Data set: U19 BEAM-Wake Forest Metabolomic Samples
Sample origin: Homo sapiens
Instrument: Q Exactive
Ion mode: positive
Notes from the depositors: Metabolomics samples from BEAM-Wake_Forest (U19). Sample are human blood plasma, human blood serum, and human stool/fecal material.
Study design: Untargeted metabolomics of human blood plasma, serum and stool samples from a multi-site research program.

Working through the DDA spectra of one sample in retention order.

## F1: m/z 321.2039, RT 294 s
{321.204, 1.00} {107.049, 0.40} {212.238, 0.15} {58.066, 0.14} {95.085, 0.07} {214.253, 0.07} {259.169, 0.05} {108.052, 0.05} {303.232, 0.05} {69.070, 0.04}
Likely formula C17H30O4 ([M+Na]+, ion C17H30NaO4+). This ion alone may not settle the call. Estimated probability 0.92.
Assigned peaks: 69.070 C5H9+; 95.085 C7H11+; 107.049 C7H7O+; 321.204 C17H30NaO4+ (precursor)

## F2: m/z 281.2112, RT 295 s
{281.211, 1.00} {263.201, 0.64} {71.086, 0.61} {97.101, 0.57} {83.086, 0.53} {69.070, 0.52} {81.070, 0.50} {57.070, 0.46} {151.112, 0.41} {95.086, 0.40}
Ion formula C17H29O3+; adduct and structure open. Estimated probability 1.00.
Assigned peaks: 57.070 C4H9+; 69.070 C5H9+; 71.086 C5H11+; 81.070 C6H9+; 83.086 C6H11+; 95.086 C7H11+; 97.101 C7H13+; 151.112 C10H15O+; 263.201 C17H27O2+ (H2O lost); 281.211 C17H29O3+ (precursor)

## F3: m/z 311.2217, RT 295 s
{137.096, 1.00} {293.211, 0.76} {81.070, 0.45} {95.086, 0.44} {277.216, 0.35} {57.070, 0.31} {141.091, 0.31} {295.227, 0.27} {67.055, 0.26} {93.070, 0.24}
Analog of FA 18:2;O; mass difference +13.9793, +O -H2. (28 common, 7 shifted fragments) That gives C18H30O4 ([M+H]+). The scaffold is a hypothesis.
Assigned peaks: 57.070 C4H9+; 67.055 C5H7+; 81.070 C6H9+; 93.070 C7H9+; 95.086 C7H11+; 137.096 C9H13O+; 293.211 C18H29O3+ (H2O lost)
